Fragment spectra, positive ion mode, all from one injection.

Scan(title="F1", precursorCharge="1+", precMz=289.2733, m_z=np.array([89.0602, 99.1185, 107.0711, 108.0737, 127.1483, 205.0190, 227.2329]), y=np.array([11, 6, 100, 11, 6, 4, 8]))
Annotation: Likely formula C17H36O3 ([M+H]+, ion C17H37O3+). Retention 7.0 min.
Structure candidates for C17H36O3 [M+H]+, most likely first: 0.39 2-(2-tridecoxyethoxy)ethanol, CCCCCCCCCCCCCOCCOCCO | 0.04 2-[2-(11-methyldodecoxy)ethoxy]ethanol, CC(C)CCCCCCCCCCOCCOCCO | 0.57 something else
Fragment ions: 107.0711: C4H11O3+ | 127.1483: C9H19+

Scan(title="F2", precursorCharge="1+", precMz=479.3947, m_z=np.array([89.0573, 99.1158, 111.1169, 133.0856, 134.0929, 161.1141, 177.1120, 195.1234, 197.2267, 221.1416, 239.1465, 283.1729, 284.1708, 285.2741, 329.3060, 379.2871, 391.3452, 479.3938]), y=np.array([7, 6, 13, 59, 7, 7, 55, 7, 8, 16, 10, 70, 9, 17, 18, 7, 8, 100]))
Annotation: Likely formula C26H54O7 ([M+H]+, ion C26H55O7+). Likely class: Organooxygen compounds. Retention 7.2 min.
Structure candidates for C26H54O7 [M+H]+, most likely first: 0.44 3,6,9,12,15,18-Hexaoxadotriacontan-1-ol, CCCCCCCCCCCCCCOCCOCCOCCOCCOCCOCCO | 0.03 CCCCCCC(C)CCCCCCOCCOCCOCCOCCOCCOCCO (in silico) | 0.53 something else
Fragment ions: 99.1158: C7H15+ | 111.1169: C8H15+ | 195.1234: C8H19O5+ | 197.2267: C14H29+ | 283.1729: C12H27O7+ | 329.3060: C20H41O3+ | 479.3938: C26H55O7+ (precursor)

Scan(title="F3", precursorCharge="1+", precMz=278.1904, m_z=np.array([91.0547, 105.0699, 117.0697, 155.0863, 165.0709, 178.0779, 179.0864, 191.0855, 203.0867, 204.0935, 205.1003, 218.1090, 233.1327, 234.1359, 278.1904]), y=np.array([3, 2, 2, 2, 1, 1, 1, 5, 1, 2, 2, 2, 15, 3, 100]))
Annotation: C20H23N, seen as [M+H]+. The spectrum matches Amitriptyline, CN(C)CCC=C1c2ccccc2CCc2ccccc21 (MSI level 2). No standard was run, so an isomer is possible. Belongs to Benzenoids / Dibenzocycloheptenes. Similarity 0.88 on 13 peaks. Retention 4.2 min.
Fragment ions: 91.0547: C7H7+ benzyl/tropylium | 105.0699: C8H9+ | 117.0697: C9H9+ | 155.0863: C12H11+ | 179.0864: C14H11+ | 191.0855: C15H11+ | 204.0935: C16H12+• | 205.1003: C16H13+ | 218.1090: C17H14+• | 233.1327: C18H17+ | 278.1904: C20H24N+ (precursor)

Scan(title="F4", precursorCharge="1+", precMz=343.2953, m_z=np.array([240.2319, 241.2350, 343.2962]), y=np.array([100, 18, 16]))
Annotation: Composition C19H39N2O3+; not identified further. Likely class: Carboxylic acids and derivatives. Retention 4.7 min.
Fragment ions: 240.2319: C15H30NO+ | 343.2962: C19H39N2O3+ (precursor)

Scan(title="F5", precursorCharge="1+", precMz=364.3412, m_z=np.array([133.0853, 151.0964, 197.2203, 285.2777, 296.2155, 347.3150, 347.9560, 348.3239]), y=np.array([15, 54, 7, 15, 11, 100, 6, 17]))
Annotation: Likely formula C20H42O4 ([M+NH4]+, ion C20H46NO4+). Likely class: Organooxygen compounds. Retention 7.3 min.
Structure candidates for C20H42O4 [M+NH4]+, most likely first: 0.47 2-[2-(2-tetradecoxyethoxy)ethoxy]ethanol, CCCCCCCCCCCCCCOCCOCCOCCO | 0.53 something else
Fragment ions: 151.0964: C6H15O4+ | 285.2777: C18H37O2+ | 347.3150: C20H43O4+

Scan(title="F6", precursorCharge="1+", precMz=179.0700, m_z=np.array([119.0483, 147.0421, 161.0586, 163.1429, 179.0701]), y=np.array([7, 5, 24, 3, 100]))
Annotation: Likely formula C10H10O3 ([M+H]+, ion C10H11O3+). Retention 3.2 min.
Structure candidates for C10H10O3 [M+H]+, most likely first: 0.30 Coniferyl aldehyde, COc1cc(C=CC=O)ccc1O | 0.05 3-(3-hydroxy-4-methoxyphenyl)prop-2-enal, COc1ccc(C=CC=O)cc1O | 0.04 3-(2-hydroxy-3-methoxyphenyl)prop-2-enal, COc1cccc(C=CC=O)c1O | 0.61 something else
Fragment ions: 119.0483: C8H7O+ | 161.0586: C10H9O2+ | 179.0701: C10H11O3+ (precursor)

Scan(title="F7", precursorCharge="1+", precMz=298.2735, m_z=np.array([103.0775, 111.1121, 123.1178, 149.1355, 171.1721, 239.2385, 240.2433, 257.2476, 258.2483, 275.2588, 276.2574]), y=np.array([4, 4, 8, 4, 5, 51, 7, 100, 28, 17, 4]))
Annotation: Composition C18H36NO2+; not identified further. Retention 7.5 min.
Fragment ions: 123.1178: C9H15+ | 239.2385: C16H31O+ | 257.2476: C16H33O2+

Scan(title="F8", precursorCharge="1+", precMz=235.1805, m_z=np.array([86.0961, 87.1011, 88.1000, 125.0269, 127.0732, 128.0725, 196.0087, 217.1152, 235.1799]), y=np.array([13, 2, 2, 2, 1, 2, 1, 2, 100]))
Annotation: Likely formula C14H22N2O ([M+H]+, ion C14H23N2O+). Retention 4.6 min.
Fragment ions: 86.0961: C5H12N+ | 235.1799: C14H23N2O+ (precursor)

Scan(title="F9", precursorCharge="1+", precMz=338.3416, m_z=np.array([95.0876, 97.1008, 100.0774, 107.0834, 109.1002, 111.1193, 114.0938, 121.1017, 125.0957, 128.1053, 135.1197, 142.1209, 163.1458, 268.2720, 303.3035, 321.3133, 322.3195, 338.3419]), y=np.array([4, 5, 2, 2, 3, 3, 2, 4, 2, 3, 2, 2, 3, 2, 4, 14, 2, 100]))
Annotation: Composition C22H44NO+; not identified further. Retention 8.3 min.
Fragment ions: 97.1008: C7H13+ | 109.1002: C8H13+ | 121.1017: C9H13+ | 125.0957: C8H13O+ | 303.3035: C22H39+ | 321.3133: C22H41O+ | 338.3419: C22H44NO+ (precursor)

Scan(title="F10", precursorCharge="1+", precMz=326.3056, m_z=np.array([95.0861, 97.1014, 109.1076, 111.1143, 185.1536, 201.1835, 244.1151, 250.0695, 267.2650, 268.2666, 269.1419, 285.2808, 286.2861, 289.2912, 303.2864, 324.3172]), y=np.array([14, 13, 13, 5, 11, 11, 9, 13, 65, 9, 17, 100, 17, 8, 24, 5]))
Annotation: Composition C20H40NO2+; not identified further. Retention 8.1 min.
Fragment ions: 95.0861: C7H11+ | 97.1014: C7H13+ | 185.1536: C11H21O2+ | 201.1835: C12H25O2+ | 285.2808: C18H37O2+

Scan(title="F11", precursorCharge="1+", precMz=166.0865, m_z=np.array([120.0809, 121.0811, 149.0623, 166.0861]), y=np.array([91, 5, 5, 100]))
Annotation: Phenylalanine, NC(Cc1ccccc1)C(=O)O; C9H11NO2, [M+H]+. No standard was run. Likely class: Carboxylic acids and derivatives. Retention 0.8 min.
Structure candidates for C9H11NO2 [M+H]+, most likely first: 0.93 Phenylalanine, NC(Cc1ccccc1)C(=O)O | 0.07 something else
Fragment ions: 120.0809: C8H10N+ phenylalanine immonium | 166.0861: C9H12NO2+ (precursor)

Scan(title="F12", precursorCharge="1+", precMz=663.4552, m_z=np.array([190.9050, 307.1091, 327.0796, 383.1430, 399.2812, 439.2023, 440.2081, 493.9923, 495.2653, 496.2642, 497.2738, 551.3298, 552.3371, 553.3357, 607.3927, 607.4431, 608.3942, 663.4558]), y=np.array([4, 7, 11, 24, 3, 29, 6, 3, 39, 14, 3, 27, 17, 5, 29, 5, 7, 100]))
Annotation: Level 3: C42H63O4P | [M+H]+ | Tris(2,4-di-tert-butylphenyl)phosphate or isomer | CC(C)(C)c1ccc(OP(=O)(Oc2ccc(C(C)(C)C)cc2C(C)(C)C)Oc2ccc(C(C)(C)C)cc2C(C)(C)C)c(C(C)(C)C)c1. Compound class: Organic acids and derivatives > Organic phosphoric acids and derivatives. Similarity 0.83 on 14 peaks. Retention 9.8 min.
Fragment ions: 383.1430: C22H24O4P+ | 439.2023: C26H32O4P+ | 495.2653: C30H40O4P+ | 551.3298: C34H48O4P+ | 552.3371: C34H49O4P+• | 607.3927: C38H56O4P+ | 663.4558: C42H64O4P+ (precursor)

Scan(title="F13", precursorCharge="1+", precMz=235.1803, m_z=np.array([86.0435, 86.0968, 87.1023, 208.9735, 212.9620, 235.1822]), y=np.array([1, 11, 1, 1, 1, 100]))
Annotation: Likely formula C14H22N2O ([M+H]+, ion C14H23N2O+). Retention 2.3 min.
Fragment ions: 86.0968: C5H12N+ | 235.1822: C14H23N2O+ (precursor)

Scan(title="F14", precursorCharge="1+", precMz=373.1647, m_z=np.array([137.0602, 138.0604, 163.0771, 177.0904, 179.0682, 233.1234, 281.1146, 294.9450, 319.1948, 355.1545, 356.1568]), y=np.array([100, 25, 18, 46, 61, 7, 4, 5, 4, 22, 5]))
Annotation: C21H24O6, seen as [M+H]+. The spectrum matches Tetrahydrocurcumin, COc1cc(CCC(=O)CC(=O)CCc2ccc(O)c(OC)c2)ccc1O (MSI level 2). No standard was run, so an isomer is possible. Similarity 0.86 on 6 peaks. Retention 4.9 min.
Fragment ions: 137.0602: C8H9O2+ | 177.0904: C11H13O2+ | 355.1545: C21H23O5+

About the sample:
Source: Homo sapiens
MS platform: maXis
Preparation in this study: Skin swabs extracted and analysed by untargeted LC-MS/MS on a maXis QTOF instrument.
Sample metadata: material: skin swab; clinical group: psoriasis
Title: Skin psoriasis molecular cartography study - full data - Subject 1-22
